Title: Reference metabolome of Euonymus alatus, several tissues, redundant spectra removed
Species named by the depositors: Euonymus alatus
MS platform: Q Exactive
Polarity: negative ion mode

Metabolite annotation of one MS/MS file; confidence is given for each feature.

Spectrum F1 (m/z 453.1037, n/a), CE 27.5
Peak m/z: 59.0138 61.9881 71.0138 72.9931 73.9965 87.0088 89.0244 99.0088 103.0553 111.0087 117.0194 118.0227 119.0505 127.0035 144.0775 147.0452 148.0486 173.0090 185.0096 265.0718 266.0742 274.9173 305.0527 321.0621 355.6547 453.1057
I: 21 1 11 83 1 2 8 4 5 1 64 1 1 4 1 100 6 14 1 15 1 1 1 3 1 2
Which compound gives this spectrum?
Ion formula C20H21O12-; adduct and structure open. (p = 0.92).
Peak formulas, by exact mass: 453.1057 precursor | 265.0718 C13H13O6- | 173.0090 C6H5O6- | 147.0452 C9H7O2- | 117.0194 C4H5O4- | 103.0553 C8H7- | 99.0088 C4H3O3- | 89.0244 C3H5O3- | 72.9931 C2HO3- | 71.0138 C3H3O2- | 59.0138 C2H3O2-

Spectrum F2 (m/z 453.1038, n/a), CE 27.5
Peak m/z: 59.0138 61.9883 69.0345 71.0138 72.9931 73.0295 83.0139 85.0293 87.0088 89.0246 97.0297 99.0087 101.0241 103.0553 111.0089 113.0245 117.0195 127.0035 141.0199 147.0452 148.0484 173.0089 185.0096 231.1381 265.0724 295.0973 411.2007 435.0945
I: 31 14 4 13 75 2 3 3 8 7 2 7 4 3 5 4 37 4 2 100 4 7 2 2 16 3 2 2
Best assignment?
Ion formula C20H21O12-; adduct and structure open. (p = 0.92).
Peak formulas, by exact mass: 265.0724 C13H13O6- | 173.0089 C6H5O6- | 147.0452 C9H7O2- | 127.0035 C5H3O4- | 117.0195 C4H5O4- | 111.0089 C5H3O3- | 99.0087 C4H3O3- | 89.0246 C3H5O3- | 87.0088 C3H3O3- | 72.9931 C2HO3- | 71.0138 C3H3O2- | 69.0345 C4H5O- | 59.0138 C2H3O2-

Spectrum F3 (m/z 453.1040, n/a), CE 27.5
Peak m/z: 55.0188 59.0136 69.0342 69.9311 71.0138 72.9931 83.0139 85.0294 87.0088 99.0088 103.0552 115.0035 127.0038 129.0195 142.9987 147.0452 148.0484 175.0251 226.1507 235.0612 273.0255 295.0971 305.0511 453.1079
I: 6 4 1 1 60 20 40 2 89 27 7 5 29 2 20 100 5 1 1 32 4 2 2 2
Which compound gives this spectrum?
C20H21O12-; most likely C20H22O12 as [M-H]-. No structure assigned. (p = 0.75).
Peak formulas, by exact mass: 453.1079 precursor | 273.0255 C10H9O9- | 235.0612 C12H11O5- | 147.0452 C9H7O2- | 142.9987 C5H3O5- | 127.0038 C5H3O4- | 115.0035 C4H3O4- | 103.0552 C8H7- | 99.0088 C4H3O3- | 87.0088 C3H3O3- | 83.0139 C4H3O2- | 72.9931 C2HO3- | 71.0138 C3H3O2- | 59.0136 C2H3O2- | 55.0188 C3H3O-

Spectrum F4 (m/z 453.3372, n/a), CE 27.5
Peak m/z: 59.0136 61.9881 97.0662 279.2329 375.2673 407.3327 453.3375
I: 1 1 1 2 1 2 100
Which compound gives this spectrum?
Ion formula C30H45O3-; adduct and structure open. Class: Prenol lipids. (p = 1.00).
Peak formulas, by exact mass: 453.3375 precursor | 407.3327 C29H43O- | 279.2329 C18H31O2- | 97.0662 C6H9O- | 59.0136 C2H3O2-

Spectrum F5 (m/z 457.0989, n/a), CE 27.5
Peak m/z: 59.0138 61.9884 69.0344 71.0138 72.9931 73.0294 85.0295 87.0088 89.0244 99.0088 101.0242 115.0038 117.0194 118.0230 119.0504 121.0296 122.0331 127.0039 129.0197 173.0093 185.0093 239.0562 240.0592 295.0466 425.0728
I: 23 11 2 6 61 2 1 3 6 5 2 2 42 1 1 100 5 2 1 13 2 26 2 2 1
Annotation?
Ion formula C19H21O13-; adduct and structure open. (p = 0.98).
Peak formulas, by exact mass: 239.0562 C11H11O6- | 173.0093 C6H5O6- | 121.0296 C7H5O2- | 117.0194 C4H5O4- | 99.0088 C4H3O3- | 89.0244 C3H5O3- | 72.9931 C2HO3- | 71.0138 C3H3O2- | 59.0138 C2H3O2-

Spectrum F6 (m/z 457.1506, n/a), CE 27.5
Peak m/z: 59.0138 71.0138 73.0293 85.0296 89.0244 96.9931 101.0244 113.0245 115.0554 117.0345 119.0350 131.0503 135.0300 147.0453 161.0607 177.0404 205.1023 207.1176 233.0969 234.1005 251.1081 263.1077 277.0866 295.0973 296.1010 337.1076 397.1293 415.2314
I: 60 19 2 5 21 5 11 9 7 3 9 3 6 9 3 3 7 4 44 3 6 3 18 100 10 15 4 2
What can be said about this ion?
C24H25O9-; most likely C24H26O9 as [M-H]-. No structure assigned. (p = 0.98).
Peak formulas, by exact mass: 295.0973 C18H15O4- | 251.1081 C17H15O2- | 205.1023 C16H13- | 147.0453 C9H7O2- | 135.0300 C4H7O5- | 119.0350 C4H7O4- | 115.0554 C9H7- | 113.0245 C5H5O3- | 101.0244 C4H5O3- | 96.9931 C4HO3- | 89.0244 C3H5O3- | 85.0296 C4H5O2- | 71.0138 C3H3O2- | 59.0138 C2H3O2-

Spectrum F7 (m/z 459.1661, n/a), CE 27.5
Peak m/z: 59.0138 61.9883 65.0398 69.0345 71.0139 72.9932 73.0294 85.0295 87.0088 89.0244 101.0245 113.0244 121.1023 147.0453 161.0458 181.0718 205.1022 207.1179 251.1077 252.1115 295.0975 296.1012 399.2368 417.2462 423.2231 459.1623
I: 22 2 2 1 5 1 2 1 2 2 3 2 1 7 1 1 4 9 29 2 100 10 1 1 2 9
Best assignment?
C24H27O9-; most likely C24H28O9 as [M-H]-. No structure assigned. (p = 0.95).
Peak formulas, by exact mass: 459.1623 precursor | 295.0975 C18H15O4- | 251.1077 C17H15O2- | 207.1179 C16H15- | 205.1022 C16H13- | 147.0453 C9H7O2- | 71.0139 C3H3O2- | 59.0138 C2H3O2-

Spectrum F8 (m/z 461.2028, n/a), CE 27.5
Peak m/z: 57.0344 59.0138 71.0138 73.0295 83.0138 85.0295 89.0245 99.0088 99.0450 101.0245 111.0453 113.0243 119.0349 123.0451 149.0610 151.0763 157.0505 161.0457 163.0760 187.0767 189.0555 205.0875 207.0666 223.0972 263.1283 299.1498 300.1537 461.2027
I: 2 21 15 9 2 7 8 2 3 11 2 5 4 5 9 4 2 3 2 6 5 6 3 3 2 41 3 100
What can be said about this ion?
C21H33O11-; most likely C21H34O11 as [M-H]-. No structure assigned. (p = 0.99).
Peak formulas, by exact mass: 461.2027 precursor | 299.1498 C15H23O6- | 207.0666 C11H11O4- | 205.0875 C12H13O3- | 189.0555 C11H9O3- | 187.0767 C12H11O2- | 163.0760 C10H11O2- | 161.0457 C6H9O5- | 157.0505 C7H9O4- | 151.0763 C9H11O2- | 149.0610 C9H9O2- | 123.0451 C7H7O2- | 119.0349 C4H7O4- | 113.0243 C5H5O3- | 111.0453 C6H7O2- | 101.0245 C4H5O3- | 99.0450 C5H7O2- | 89.0245 C3H5O3- | 85.0295 C4H5O2- | 83.0138 C4H3O2- | 73.0295 C3H5O2- | 71.0138 C3H3O2- | 59.0138 C2H3O2- | 57.0344 C3H5O-

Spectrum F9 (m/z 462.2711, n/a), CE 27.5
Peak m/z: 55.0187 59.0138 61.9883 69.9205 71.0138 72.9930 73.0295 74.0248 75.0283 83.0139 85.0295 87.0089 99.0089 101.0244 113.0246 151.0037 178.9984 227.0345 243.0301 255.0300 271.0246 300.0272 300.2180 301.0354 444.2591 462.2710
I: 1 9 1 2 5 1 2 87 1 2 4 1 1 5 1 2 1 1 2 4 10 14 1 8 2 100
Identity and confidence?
C22H40NO9-; most likely C22H41NO9 as [M-H]-. No structure assigned. Class: Fatty Acyls. (p = 0.98).
Possible structures for C22H41NO9 [M-H]- (probability): O=C(O)CNC(=O)CCCCCCCCCCCCCOC1OC(CO)C(O)C(O)C1O (in silico), p=0.18 | not listed, p=0.82
Peak formulas, by exact mass: 462.2710 precursor | 101.0244 C4H5O3- | 85.0295 C4H5O2- | 74.0248 C2H4NO2- | 71.0138 C3H3O2- | 59.0138 C2H3O2-

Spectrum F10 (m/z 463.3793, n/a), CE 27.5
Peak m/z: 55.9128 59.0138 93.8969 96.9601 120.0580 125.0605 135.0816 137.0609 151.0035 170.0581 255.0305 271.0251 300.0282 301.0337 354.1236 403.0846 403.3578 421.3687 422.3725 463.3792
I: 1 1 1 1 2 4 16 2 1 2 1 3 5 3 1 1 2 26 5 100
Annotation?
Ion formula C29H51O4-; adduct and structure open. (p = 0.98).
Peak formulas, by exact mass: 463.3792 precursor | 421.3687 C27H49O3- | 137.0609 C8H9O2- | 135.0816 C9H11O- | 125.0605 C7H9O2-

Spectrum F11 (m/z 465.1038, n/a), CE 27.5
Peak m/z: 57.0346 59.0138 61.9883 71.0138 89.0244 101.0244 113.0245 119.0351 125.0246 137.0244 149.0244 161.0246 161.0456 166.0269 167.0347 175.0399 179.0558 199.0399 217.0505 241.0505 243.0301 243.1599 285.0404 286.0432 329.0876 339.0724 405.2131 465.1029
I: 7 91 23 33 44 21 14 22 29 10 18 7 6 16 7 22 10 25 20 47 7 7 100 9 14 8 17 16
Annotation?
Ion formula C21H21O12-; adduct and structure open. (p = 1.00).
Peak formulas, by exact mass: 465.1029 precursor | 339.0724 C15H15O9- | 329.0876 C14H17O9- | 285.0404 C15H9O6- | 243.0301 C13H7O5- | 241.0505 C14H9O4- | 217.0505 C12H9O4- | 199.0399 C12H7O3- | 179.0558 C6H11O6- | 175.0399 C10H7O3- | 167.0347 C8H7O4- | 166.0269 C8H6O4-• | 161.0456 C6H9O5- | 161.0246 C9H5O3- | 149.0244 C8H5O3- | 137.0244 C7H5O3- | 125.0246 C6H5O3- | 119.0351 C4H7O4- | 113.0245 C5H5O3- | 101.0244 C4H5O3- | 89.0244 C3H5O3- | 71.0138 C3H3O2- | 59.0138 C2H3O2- | 57.0346 C3H5O-

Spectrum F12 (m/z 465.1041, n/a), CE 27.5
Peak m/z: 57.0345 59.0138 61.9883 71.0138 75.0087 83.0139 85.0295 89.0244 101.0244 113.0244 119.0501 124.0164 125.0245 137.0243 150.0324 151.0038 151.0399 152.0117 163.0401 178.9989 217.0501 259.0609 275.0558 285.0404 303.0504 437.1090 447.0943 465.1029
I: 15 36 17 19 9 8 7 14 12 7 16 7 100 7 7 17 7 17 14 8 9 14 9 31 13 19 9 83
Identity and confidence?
Ion formula C21H21O12-; adduct and structure open. Class: Flavonoids. (p = 1.00).
Peak formulas, by exact mass: 465.1029 precursor | 447.0943 C21H19O11- | 437.1090 C20H21O11- | 285.0404 C15H9O6- | 163.0401 C9H7O3- | 152.0117 C7H4O4-• | 151.0399 C8H7O3- | 137.0243 C7H5O3- | 125.0245 C6H5O3- | 119.0501 C8H7O- | 113.0244 C5H5O3- | 101.0244 C4H5O3- | 89.0244 C3H5O3- | 85.0295 C4H5O2- | 83.0139 C4H3O2- | 75.0087 C2H3O3- | 71.0138 C3H3O2- | 59.0138 C2H3O2- | 57.0345 C3H5O-
